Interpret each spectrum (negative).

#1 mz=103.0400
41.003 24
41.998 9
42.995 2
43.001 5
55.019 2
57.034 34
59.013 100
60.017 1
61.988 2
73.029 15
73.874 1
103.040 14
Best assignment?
The ion is C4H7O3-. Estimated probability 1.00. Retention time: 402 s. Collision energy 35.
Peak assignments: 103.040: precursor | 73.029: C3H5O2- | 59.013: C2H3O2- | 57.034: C3H5O- | 41.003: C2HO-

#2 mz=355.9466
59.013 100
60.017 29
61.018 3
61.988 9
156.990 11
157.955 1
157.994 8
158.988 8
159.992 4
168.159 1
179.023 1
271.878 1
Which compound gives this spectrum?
No confident match or formula. Retention time: 414 s. Collision energy 35.

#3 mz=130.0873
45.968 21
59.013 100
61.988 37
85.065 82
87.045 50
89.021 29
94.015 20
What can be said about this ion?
The ion is C6H12NO2-. Estimated probability 1.00. Retention time: 407 s. Collision energy 35.
Peak assignments: 87.045: C4H7O2- | 85.065: C5H9O- | 59.013: C2H3O2-

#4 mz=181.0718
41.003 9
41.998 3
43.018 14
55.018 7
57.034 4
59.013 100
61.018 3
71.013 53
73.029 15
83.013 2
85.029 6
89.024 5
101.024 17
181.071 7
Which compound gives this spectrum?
C6H14O6, [M-H]-: Mannitol or an isomer (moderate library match). C(O)C(O)C(O)C(O)C(O)CO. Belongs to Organic oxygen compounds > Organooxygen compounds. Retention time: 416 s. Collision energy 35.
Peak assignments: 181.071: precursor | 101.024: C4H5O3- | 89.024: C3H5O3- | 85.029: C4H5O2- | 83.013: C4H3O2- | 73.029: C3H5O2- | 71.013: C3H3O2- | 59.013: C2H3O2- | 57.034: C3H5O- | 55.018: C3H3O- | 43.018: C2H3O- | 41.003: C2HO-

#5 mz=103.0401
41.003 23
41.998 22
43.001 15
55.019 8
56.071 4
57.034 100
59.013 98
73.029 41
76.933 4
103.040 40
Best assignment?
The ion is C4H7O3-. Estimated probability 1.00. Retention time: 413 s. Collision energy 35.
Peak assignments: 103.040: precursor | 73.029: C3H5O2- | 59.013: C2H3O2- | 57.034: C3H5O- | 55.019: C3H3O- | 41.003: C2HO-

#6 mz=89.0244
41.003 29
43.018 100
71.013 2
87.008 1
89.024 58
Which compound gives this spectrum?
The ion is C3H5O3-. Estimated probability 1.00. Retention time: 408 s. Collision energy 35.
Peak assignments: 89.024: precursor | 43.018: C2H3O- | 41.003: C2HO-

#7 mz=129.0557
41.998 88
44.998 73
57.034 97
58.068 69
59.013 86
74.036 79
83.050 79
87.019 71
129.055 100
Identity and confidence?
The ion is C6H9O3-. Estimated probability 1.00. Retention time: 414 s. Collision energy 35.
Peak assignments: 129.055: precursor | 83.050: C5H7O- | 59.013: C2H3O2- | 57.034: C3H5O- | 44.998: CHO2-

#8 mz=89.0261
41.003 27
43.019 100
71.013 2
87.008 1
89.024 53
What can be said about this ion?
The ion is C3H5O3-. Estimated probability 0.92. Retention time: 409 s. Collision energy 35.
Peak assignments: 89.024: precursor | 43.019: C2H3O- | 41.003: C2HO-

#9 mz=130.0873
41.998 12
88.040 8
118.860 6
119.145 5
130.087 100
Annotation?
The ion is C6H12NO2-. Estimated probability 0.98. Retention time: 412 s. Collision energy 35.
Peak assignments: 130.087: precursor | 88.040: C3H6NO2- | 41.998: CNO-

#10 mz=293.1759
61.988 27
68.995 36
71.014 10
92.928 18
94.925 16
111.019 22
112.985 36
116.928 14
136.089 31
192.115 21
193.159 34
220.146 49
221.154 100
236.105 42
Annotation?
The ion is C17H25O4-. Estimated probability 1.00. Retention time: 403 s. Collision energy 35.
Peak assignments: 236.105: C13H16O4-• | 221.154: C14H21O2- | 220.146: C14H20O2-• | 193.159: C13H21O- | 192.115: C12H16O2-• | 136.089: C9H12O-• | 71.014: C3H3O2-

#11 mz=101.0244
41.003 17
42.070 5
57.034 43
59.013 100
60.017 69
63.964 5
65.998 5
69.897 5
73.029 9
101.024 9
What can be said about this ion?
The ion is C4H5O3-. May be an in-source fragment. Estimated probability 1.00. Retention time: 416 s. Collision energy 35.
Peak assignments: 101.024: precursor | 73.029: C3H5O2- | 59.013: C2H3O2- | 57.034: C3H5O- | 41.003: C2HO-

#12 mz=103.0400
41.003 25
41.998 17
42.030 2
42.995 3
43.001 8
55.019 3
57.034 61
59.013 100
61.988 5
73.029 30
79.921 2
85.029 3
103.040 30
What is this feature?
The ion is C4H7O3-. Estimated probability 1.00. Retention time: 407 s. Collision energy 35.
Peak assignments: 103.040: precursor | 73.029: C3H5O2- | 59.013: C2H3O2- | 57.034: C3H5O- | 41.003: C2HO-

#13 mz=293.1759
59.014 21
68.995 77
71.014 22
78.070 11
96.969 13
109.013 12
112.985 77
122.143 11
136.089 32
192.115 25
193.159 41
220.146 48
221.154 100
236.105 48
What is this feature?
C17H25O4-; most likely C17H26O4 as [M-H]-. No structure assigned. Estimated probability 0.95. Retention time: 416 s. Collision energy 35.
Candidates for C17H26O4 [M-H]-, with the chance of each: CC(C)(C)C1=CC(O)(CCC(=O)O)C=C(C(C)(C)C)C1=O (15%) | 2-(3,5-ditert-butyl-4-hydroxyphenoxy)propanoic acid, CC(Oc1cc(C(C)(C)C)c(O)c(C(C)(C)C)c1)C(=O)O (11%) | not listed (74%)
Peak assignments: 236.105: C13H16O4-• | 221.154: C14H21O2- | 220.146: C14H20O2-• | 193.159: C13H21O- | 192.115: C12H16O2-• | 136.089: C9H12O-• | 71.014: C3H3O2- | 59.014: C2H3O2-

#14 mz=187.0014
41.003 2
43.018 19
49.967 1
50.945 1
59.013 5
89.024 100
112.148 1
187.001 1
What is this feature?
Level 4: C3H9O7P | [M-H]-. Retention time: 416 s. Collision energy 35.
Peak assignments: 187.001: precursor | 89.024: C3H5O3- | 59.013: C2H3O2- | 43.018: C2H3O-

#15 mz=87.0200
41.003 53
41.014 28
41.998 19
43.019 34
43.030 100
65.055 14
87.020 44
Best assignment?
The ion is C2H3N2O2-. Likely class: Carboxylic acids and derivatives. Estimated probability 0.99. Retention time: 410 s. Collision energy 35.
Peak assignments: 87.020: precursor | 41.998: CNO-

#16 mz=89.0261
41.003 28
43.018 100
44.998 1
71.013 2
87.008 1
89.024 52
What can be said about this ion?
The ion is C3H5O3-. Estimated probability 0.92. Retention time: 414 s. Collision energy 35.
Peak assignments: 89.024: precursor | 43.018: C2H3O- | 41.003: C2HO-

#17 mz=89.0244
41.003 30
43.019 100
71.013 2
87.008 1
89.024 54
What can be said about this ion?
The ion is C3H5O3-. Estimated probability 1.00. Retention time: 404 s. Collision energy 35.
Peak assignments: 89.024: precursor | 43.019: C2H3O- | 41.003: C2HO-

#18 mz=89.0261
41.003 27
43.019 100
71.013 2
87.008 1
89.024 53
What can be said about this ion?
The ion is C3H5O3-. Estimated probability 0.92. Retention time: 403 s. Collision energy 35.
Peak assignments: 89.024: precursor | 43.019: C2H3O- | 41.003: C2HO-

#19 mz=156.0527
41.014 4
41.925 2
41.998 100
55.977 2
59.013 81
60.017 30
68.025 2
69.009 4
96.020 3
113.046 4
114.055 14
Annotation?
C4H6N5O2-; most likely C4H7N5O2 as [M-H]-. No structure assigned. Estimated probability 0.96. Retention time: 408 s. Collision energy 35.
Candidates for C4H7N5O2 [M-H]-, with the chance of each: 5-guanidinohydantoin, N=C(N)NC1NC(=O)NC1=O (6%) | 2,4-diamino-5-hydroxyimino-1,2-dihydropyrimidin-6-one, NC1=NC(N)NC(=O)C1=NO (5%) | not listed (89%)
Peak assignments: 41.998: CNO-

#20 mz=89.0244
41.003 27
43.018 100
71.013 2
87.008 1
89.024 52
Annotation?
The ion is C3H5O3-. May be an in-source fragment. Estimated probability 1.00. Retention time: 412 s. Collision energy 35.
Peak assignments: 89.024: precursor | 43.018: C2H3O- | 41.003: C2HO-

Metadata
Organism or sample type: Homo sapiens
Acquired on: Thermo Orbitrap Fusion Lumos Tribrid
Material: bone marrow serum
Method: HILIC negative
Treatment: CD19 CAR T cell therapy
Time: day 28 after CAR T infusion
Clinical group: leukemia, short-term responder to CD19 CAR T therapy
Sample: outcome: Short term responders
Data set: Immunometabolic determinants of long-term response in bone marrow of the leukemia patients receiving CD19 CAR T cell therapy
